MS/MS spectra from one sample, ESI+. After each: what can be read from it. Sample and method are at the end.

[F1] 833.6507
650.5863:100 651.5903:27 774.5787:26[C44H82NNaO6P+ (loss of C3H9N)] 146.9821:13[C2H5NaO4P+] 775.5831:7 610.5941:3 628.6044:2 833.6547:2[C47H91N2NaO6P+ (precursor)] 184.0739:1
Result: C47H91N2NaO6P+; most likely C47H91N2O6P as [M+Na]+. No structure assigned. Class: Sphingolipids. RT 22.1 min.

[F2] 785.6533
184.0741:100[C5H15NO4P+] 725.6478:54 726.6090:18 767.6949:18 724.7604:6 661.6834:1
Result: sphingomyelin; SM 40:2;O2; C45H89N2O6P; [M+H]+. RT 22.5 min.

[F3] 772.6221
184.0742:100[C5H15NO4P+] 631.6196:11 712.6057:10 504.3925:9 713.6118:3 508.4269:3
Result: Level 3: PC O-36:2 | C44H86NO7P | [M+H]+. RT 22.7 min.

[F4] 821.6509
638.5858:100 762.5786:29[C43H82NNaO6P+ (loss of C3H9N)] 639.5895:15 184.0738:14 146.9822:13[C2H5NaO4P+] 763.5825:5 598.5936:3 616.6041:2 821.6528:2[C46H91N2NaO6P+ (precursor)]
Result: C46H91N2NaO6P+; most likely C46H91N2O6P as [M+Na]+. No structure assigned. Class: Sphingolipids. RT 22.8 min.

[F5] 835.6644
652.6020:100 776.5950:39[C44H84NNaO6P+ (loss of C3H9N)] 653.6071:11 146.9821:10[C2H5NaO4P+] 777.5998:5 835.6685:3[C47H93N2NaO6P+ (precursor)] 612.6097:3 630.6207:2
Result: Lipid SM 42:2;O2 (C47H93N2O6P, [M+Na]+); chains and positions are not fixed. RT 23.2 min.

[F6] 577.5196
577.5198:100[C37H69O4+ (precursor)] 95.0854:33[C7H11+] 109.1013:23[C8H13+] 265.2530:18[C18H33O+] 97.1011:14[C7H13+] 135.1171:14[C10H15+] 121.1013:13[C9H13+] 123.1170:12[C9H15+] 239.2376:11[C16H31O+] 247.2425:8[C18H31+] 149.1327:7[C11H17+] 111.1169:7[C8H15+] 137.1328:6[C10H17+] 151.1483:4[C11H19+] 165.1641:4[C12H21+] 107.0856:4[C8H11+] 93.0698:3[C7H9+] 163.1484:3[C12H19+] 221.2269:2[C16H29+] 125.1327:2[C9H17+] 153.1280:2[C10H17O+] 139.1122:2[C9H15O+]
Result: Ion formula C37H69O4+; adduct and structure open. Class: Glycerolipids. RT 23.3 min.

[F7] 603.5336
603.5354:100[C39H71O4+ (precursor)] 95.0854:32[C7H11+] 265.2530:31[C18H33O+] 135.1171:28[C10H15+] 121.1013:27[C9H13+] 109.1012:24[C8H13+] 97.1011:19[C7H13+] 247.2425:15[C18H31+] 149.1328:15[C11H17+] 111.1169:10[C8H15+] 123.1170:10[C9H15+] 107.0855:8[C8H11+] 93.0698:6[C7H9+] 163.1485:6[C12H19+] 151.1484:5[C11H19+] 165.1641:5[C12H21+] 137.1327:5[C10H17+] 139.1120:4[C9H15O+] 153.1276:4[C10H17O+] 111.0806:3[C7H11O+] 339.2899:2[C21H39O3+] 177.1641:2[C13H21+]
Result: Ion formula C39H71O4+; adduct and structure open. Class: Glycerolipids. RT 23.4 min.

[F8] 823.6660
640.6017:100 764.5946:44[C43H84NNaO6P+ (loss of C3H9N)] 146.9821:10[C2H5NaO4P+] 823.6691:4[C46H93N2NaO6P+ (precursor)] 600.6086:3 618.6194:2
Result: C46H93N2NaO6P+; most likely C46H93N2O6P as [M+Na]+. No structure assigned. Class: Sphingolipids. RT 23.9 min.

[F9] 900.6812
841.6102:100[C49H87NaO7P+ (loss of C3H9N)] 717.6170:89 146.9821:61[C2H5NaO4P+] 842.6129:39 718.6213:32 695.6357:24[C47H83O3+] 97.1011:10[C7H13+] 696.6402:9 900.6804:8[C52H96NNaO7P+ (precursor)] 111.1169:7[C8H15+] 391.3946:3 95.0854:3 125.1327:2 109.1012:2 543.3320:2 511.3539:2 373.3840:1 184.0738:1 542.3293:1 123.1171:1 203.1800:1 781.5647:1
Result: C52H96NNaO7P+; most likely C52H96NO7P as [M+Na]+. No structure assigned. Class: Glycerophospholipids. RT 23.9 min.

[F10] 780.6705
264.2691:100[C18H34N+] 265.2725:16 252.2697:15[C17H34N+] 282.2800:14[C18H36NO+] 250.2541:7[C17H32N+] 602.6260:5[C41H80NO+ (loss of C6H10O6)] 354.3745:3 618.6210:3 283.2833:2 253.2731:2 600.6104:2 603.6290:2 588.6104:1 164.0090:1 266.2861:1 184.0741:1 619.6242:1 251.2574:1
Result: C47H90NO7+; most likely C47H91NO8 as [M+H-H2O]+. No structure assigned. Class: Sphingolipids. RT 24.0 min.

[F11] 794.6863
264.2691:100[C18H34N+] 265.2725:14 282.2799:13[C18H36NO+] 252.2697:13[C17H34N+] 616.6416:5[C42H82NO+ (loss of C6H10O6)] 368.3900:3 632.6365:3 614.6258:2 617.6449:2 283.2832:2 253.2730:2 602.6264:2 794.6901:1[C48H92NO7+ (precursor)] 266.2855:1 444.3334:1 633.6403:1
Result: C48H92NO7+; most likely C48H93NO8 as [M+H-H2O]+. No structure assigned. Class: Sphingolipids. RT 24.4 min.

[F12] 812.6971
264.2688:100[C18H34N+] 184.0736:30 282.2794:15[C18H36NO+] 252.2690:11[C17H34N+] 632.6375:4 614.6287:2 185.0771:2 616.6425:2 368.3897:2 511.4005:2 227.1278:2 363.2902:2 364.2932:1 125.0002:1 602.6221:1 95.0853:1
Result: HexCer 18:1;O2/24:0, C48H93NO8, [M+H]+; hexosylceramide by its class-specific fragments. RT 24.4 min.

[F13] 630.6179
264.2691:100[C18H34N+] 282.2799:25[C18H36NO+] 265.2725:15 252.2697:15[C17H34N+] 283.2833:4 612.6105:2 253.2730:2 630.6212:1[C42H80NO2+ (precursor)] 121.1015:1 95.0855:1
Result: Head-group and chain ions give ceramide: Cer 18:1;O2/24:1, C42H81NO3, [M+H-H2O]+. RT 24.4 min.

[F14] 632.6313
264.2690:100[C18H34N+] 265.2722:51 282.2797:23[C18H36NO+] 252.2693:13[C17H34N+] 283.2830:12 253.2726:6 266.2744:6 614.6230:6[C42H80NO+ (loss of H2O)] 613.6118:4 632.6360:3[C42H82NO2+ (precursor)] 284.2852:2 368.3894:1 121.1014:1 95.0854:1 135.1171:1
Result: Fragments are those of a ceramide. Mass fits Cer 18:1;O2/24:0, C42H83NO3, as [M+H-H2O]+. RT 24.4 min.

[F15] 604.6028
264.2691:100[C18H34N+] 282.2799:22[C18H36NO+] 252.2696:13[C17H34N+] 265.2725:11 236.2381:5[C16H30N+] 250.2539:3 340.3584:3 283.2833:2 586.5942:2 604.6053:2[C40H78NO2+ (precursor)] 253.2730:1
Result: Level 3: Cer 18:1;O2/22:0 | C40H79NO3 | [M+H-H2O]+. RT 24.5 min.

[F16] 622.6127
264.2689:100[C18H34N+] 282.2794:42[C18H36NO+] 622.6101:33[C40H80NO3+ (precursor)] 300.2899:26[C18H38NO2+] 252.2697:12[C17H34N+] 604.6015:10[C40H78NO2+ (loss of H2O)] 236.2382:8[C16H30N+] 250.2531:5[C17H32N+] 113.0594:5[C6H9O2+] 115.0748:4[C6H11O2+] 109.1018:4[C8H13+] 159.9052:4 609.6221:4 99.0440:4 130.0128:4 126.9103:3 614.9363:3 620.1299:3 507.8665:3 292.7007:3 328.3301:3 389.1712:3
Result: ceramide; Cer 18:1;O2/22:0; C40H79NO3; [M+H]+. RT 24.5 min.

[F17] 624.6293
606.6199:100[C40H80NO2+ (loss of H2O)] 284.2958:40[C18H38NO+] 607.6238:27 266.2851:20[C18H36N+] 340.3584:20[C22H46NO+] 302.3064:9[C18H40NO2+] 588.6104:7[C40H78NO+ (loss of 2 H2O)] 285.2990:4 256.2645:3[C16H34NO+] 95.0856:2[C7H11+] 341.3622:2 267.2882:2 109.1014:2[C8H13+] 589.6133:2 368.3900:2[C24H50NO+] 254.2851:2[C17H36N+] 238.2538:1[C16H32N+] 97.1012:1[C7H13+] 123.1172:1[C9H15+]
Result: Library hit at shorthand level: Cer 40:0;O2 | C40H81NO3 | [M+H]+. Class: ceramide. RT 24.8 min.

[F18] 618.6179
264.2692:100[C18H34N+] 282.2800:26[C18H36NO+] 265.2726:18 252.2698:16[C17H34N+] 250.2542:8[C17H32N+] 283.2834:4 354.3746:4 253.2732:3 600.6102:2 618.6222:2[C41H80NO2+ (precursor)] 251.2575:1 268.2642:1 121.1016:1 95.0856:1 278.2855:1 135.1174:1
Result: Head-group and chain ions give ceramide: Cer 18:1;O2/23:0, C41H81NO3, [M+H-H2O]+. RT 24.9 min.

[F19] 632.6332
264.2691:100[C18H34N+] 278.2850:39[C19H36N+] 282.2798:21[C18H36NO+] 252.2695:13[C17H34N+] 265.2725:10 296.2955:8[C19H38NO+] 266.2848:4[C18H36N+] 632.6370:4[C42H82NO2+ (precursor)] 614.6249:4 279.2882:4 368.3897:3 283.2831:2 250.2538:2 615.6289:1 95.0855:1 253.2731:1
Result: [M+H-H2O]+ of Cer 42:1;O2, C42H83NO3 (rule-based lipid annotation). Sum composition; the individual chains are not resolved. RT 25.2 min.

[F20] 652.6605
634.6511:100[C42H84NO2+ (loss of H2O)] 284.2957:43[C18H38NO+] 635.6553:34 368.3898:21[C24H50NO+] 266.2851:21[C18H36N+] 302.3062:10[C18H40NO2+] 616.6418:7[C42H82NO+ (loss of 2 H2O)] 285.2990:5 369.3935:3 95.0855:3[C7H11+] 267.2882:2 617.6453:2 109.1013:2[C8H13+] 254.2850:2[C17H36N+] 97.1012:1[C7H13+] 303.3098:1 123.1171:1[C9H15+]
Result: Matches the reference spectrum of Cer 42:0;O2: C42H85NO3, ion [M+H]+. Compound class: ceramide. RT 25.6 min.

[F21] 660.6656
292.3008:100[C20H38N+] 264.2693:93[C18H34N+] 310.3115:20[C20H40NO+] 282.2800:18[C18H36NO+] 280.3007:12[C19H38N+] 293.3038:11 252.2696:11[C17H34N+] 265.2727:10 660.6700:3[C44H86NO2+ (precursor)] 642.6575:3 368.3898:3 320.3322:3 311.3149:2 396.4208:2 278.2853:2 283.2835:2 121.1015:1 95.0856:1 135.1172:1 281.3039:1 253.2733:1 630.6555:1
Result: Fragments are those of a ceramide. Mass fits Cer 44:1;O2, C44H87NO3, as [M+H-H2O]+. Only the total of carbons and double bonds is known. RT 26.0 min.

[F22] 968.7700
623.5054:100[C41H67O4+] 91.0542:39[C7H7+] 131.0859:37[C10H11+] 95.0855:29[C7H11+] 119.0858:27[C9H11+] 105.0700:27[C8H9+] 117.0702:27[C9H9+] 145.1017:26[C11H13+] 93.0699:21[C7H9+] 133.1015:21[C10H13+] 313.2749:21[C19H37O3+] 159.1172:19[C12H15+] 109.1013:19[C8H13+] 624.5087:18 129.0703:17[C10H9+] 143.0860:17[C11H11+] 107.0857:15[C8H11+] 695.5046:15[C47H67O4+] 171.1174:14[C13H15+] 121.1015:14[C9H13+] 201.1644:14[C15H21+] 157.1017:14[C12H13+]
Result: [M+NH4]+ of TG 60:12, C63H98O6 (rule-based lipid annotation). RT 26.6 min.

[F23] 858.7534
561.4887:100[C36H65O4+] 599.5044:49[C39H67O4+] 95.0854:18[C7H11+] 263.2374:16[C18H31O+] 109.1012:13[C8H13+] 562.4927:11 123.1169:9[C9H15+] 225.2217:7[C15H29O+] 121.1013:6[C9H13+] 135.1171:6[C10H15+] 600.5076:6 137.1329:5[C10H17+] 245.2268:5[C18H29+] 149.1326:5[C11H17+] 163.1484:4[C12H19+] 161.1329:4[C12H17+] 573.4886:4[C37H65O4+] 559.4725:4[C36H63O4+] 563.5024:4[C36H67O4+] 299.2583:4 93.0698:4 107.0855:4
Result: Lipid: TG 51:4 (C54H96O6, [M+NH4]+). RT 27.1 min.

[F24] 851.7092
851.7110:100[C53H96NaO6+ (precursor)] 549.4888:11[C35H65O4+] 571.4713:11 595.4717:8[C37H64NaO4+] 597.4865:7 573.4887:7[C37H65O4+] 575.5045:6[C37H67O4+] 569.4557:5 623.5030:5[C39H68NaO4+] 547.4742:4[C35H63O4+] 601.5198:4[C39H69O4+] 572.4743:3 550.4929:2 596.4743:2 574.4928:2 598.4915:2 576.5084:2 95.0855:1[C7H11+] 109.1014:1[C8H13+] 624.5065:1 602.5240:1 570.4591:1
Result: C53H96NaO6+; most likely C53H96O6 as [M+Na]+. No structure assigned. Class: Glycerolipids. RT 27.3 min.

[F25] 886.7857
589.5213:100[C38H69O4+] 590.5238:79 587.5051:66[C38H67O4+] 601.5203:58[C39H69O4+] 602.5241:48 588.5083:48 95.0855:42[C7H11+] 109.1012:29[C8H13+] 599.5052:26[C39H67O4+] 121.1014:23[C9H13+] 600.5087:22 263.2379:21[C18H31O+] 135.1171:20[C10H15+] 123.1171:18[C9H15+] 97.1012:17[C7H13+] 265.2535:16[C18H33O+] 149.1327:14[C11H17+] 251.2376:13[C17H31O+] 137.1329:12[C10H17+] 870.7632:11 93.0698:10[C7H9+] 107.0858:10[C8H11+]
Result: [M+NH4]+ of TG 53:4, C56H100O6 (rule-based lipid annotation). RT 27.5 min.

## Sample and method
Species: Homo sapiens
MS platform: LTQ Velos ETD
Material: blood plasma
Method: LC-MS/MS lipidomics positive mode
Clinical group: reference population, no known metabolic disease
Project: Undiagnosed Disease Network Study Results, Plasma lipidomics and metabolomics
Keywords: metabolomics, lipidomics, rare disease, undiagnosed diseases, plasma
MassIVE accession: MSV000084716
